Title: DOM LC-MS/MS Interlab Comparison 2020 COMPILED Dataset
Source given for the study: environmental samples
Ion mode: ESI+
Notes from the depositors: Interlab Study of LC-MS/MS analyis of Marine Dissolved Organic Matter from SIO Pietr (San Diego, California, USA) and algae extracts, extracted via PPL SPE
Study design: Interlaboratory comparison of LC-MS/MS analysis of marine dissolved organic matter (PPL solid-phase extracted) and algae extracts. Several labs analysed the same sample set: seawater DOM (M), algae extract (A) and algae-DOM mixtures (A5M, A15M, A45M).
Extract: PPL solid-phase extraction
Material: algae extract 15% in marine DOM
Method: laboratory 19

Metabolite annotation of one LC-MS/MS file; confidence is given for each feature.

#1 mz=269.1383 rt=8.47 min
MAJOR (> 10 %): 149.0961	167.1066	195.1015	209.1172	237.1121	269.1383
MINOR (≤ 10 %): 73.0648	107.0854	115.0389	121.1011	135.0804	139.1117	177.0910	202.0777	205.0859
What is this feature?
Ion C14H21O5+, likely [M+H]+ of C14H20O5; structure open. Estimated probability 0.97.
Peak formulas, by exact mass: 73.0648 C4H9O+; 107.0854 C8H11+; 115.0389 C5H7O3+; 135.0804 C9H11O+; 139.1117 C9H15O+; 149.0961 C10H13O+; 167.1066 C10H15O2+; 177.0910 C11H13O2+; 195.1015 C11H15O3+; 205.0859 C12H13O3+; 209.1172 C12H17O3+; 237.1121 C13H17O4+; 269.1383 C14H21O5+ (precursor)

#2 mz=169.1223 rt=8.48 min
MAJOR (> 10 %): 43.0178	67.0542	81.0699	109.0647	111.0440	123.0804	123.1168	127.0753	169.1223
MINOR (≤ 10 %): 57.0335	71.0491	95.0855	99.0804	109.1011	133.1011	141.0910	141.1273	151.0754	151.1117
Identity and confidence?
The ion is C10H17O2+. Estimated probability 1.00.
Peak formulas, by exact mass: 43.0178 C2H3O+; 57.0335 C3H5O+; 67.0542 C5H7+; 71.0491 C4H7O+; 81.0699 C6H9+; 95.0855 C7H11+; 99.0804 C6H11O+; 109.0647 C7H9O+; 109.1011 C8H13+; 111.0440 C6H7O2+; 123.1168 C9H15+; 127.0753 C7H11O2+; 133.1011 C10H13+; 141.0910 C8H13O2+; 141.1273 C9H17O+; 151.1117 C10H15O+; 169.1223 C10H17O2+ (precursor)

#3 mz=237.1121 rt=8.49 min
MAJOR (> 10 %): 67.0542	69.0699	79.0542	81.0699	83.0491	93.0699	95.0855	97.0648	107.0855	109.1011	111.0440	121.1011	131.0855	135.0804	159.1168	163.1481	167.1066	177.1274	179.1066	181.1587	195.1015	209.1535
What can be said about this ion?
The ion is C13H17O4+. Estimated probability 0.98.
Peak formulas, by exact mass: 67.0542 C5H7+; 69.0699 C5H9+; 79.0542 C6H7+; 81.0699 C6H9+; 83.0491 C5H7O+; 93.0699 C7H9+; 95.0855 C7H11+; 97.0648 C6H9O+; 107.0855 C8H11+; 109.1011 C8H13+; 111.0440 C6H7O2+; 131.0855 C10H11+; 135.0804 C9H11O+; 159.1168 C12H15+; 167.1066 C10H15O2+; 179.1066 C11H15O2+; 195.1015 C11H15O3+

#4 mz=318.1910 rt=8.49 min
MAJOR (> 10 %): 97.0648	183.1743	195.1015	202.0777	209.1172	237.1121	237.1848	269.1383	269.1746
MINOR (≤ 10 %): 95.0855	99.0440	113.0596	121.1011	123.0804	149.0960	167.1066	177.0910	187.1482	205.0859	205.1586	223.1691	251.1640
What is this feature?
Ion C15H28NO6+, likely [M+NH4]+ of C15H24O6; structure open. Estimated probability 0.94.
Peak formulas, by exact mass: 95.0855 C7H11+; 97.0648 C6H9O+; 99.0440 C5H7O2+; 113.0596 C6H9O2+; 149.0960 C10H13O+; 167.1066 C10H15O2+; 183.1743 C12H23O+; 187.1482 C14H19+; 205.0859 C12H13O3+; 205.1586 C14H21O+; 209.1172 C12H17O3+; 223.1691 C14H23O2+; 237.1121 C13H17O4+; 269.1383 C14H21O5+

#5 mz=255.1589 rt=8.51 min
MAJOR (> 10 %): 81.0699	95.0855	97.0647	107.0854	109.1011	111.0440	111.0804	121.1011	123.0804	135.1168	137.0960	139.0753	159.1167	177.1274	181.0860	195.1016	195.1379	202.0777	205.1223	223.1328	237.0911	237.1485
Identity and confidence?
The ion is C14H23O4+. Estimated probability 0.90.
Peak formulas, by exact mass: 81.0699 C6H9+; 95.0855 C7H11+; 97.0647 C6H9O+; 107.0854 C8H11+; 109.1011 C8H13+; 111.0440 C6H7O2+; 111.0804 C7H11O+; 135.1168 C10H15+; 137.0960 C9H13O+; 139.0753 C8H11O2+; 159.1167 C12H15+; 177.1274 C12H17O+; 181.0860 C10H13O3+; 195.1016 C11H15O3+; 195.1379 C12H19O2+; 205.1223 C13H17O2+; 223.1328 C13H19O3+; 237.1485 C14H21O3+
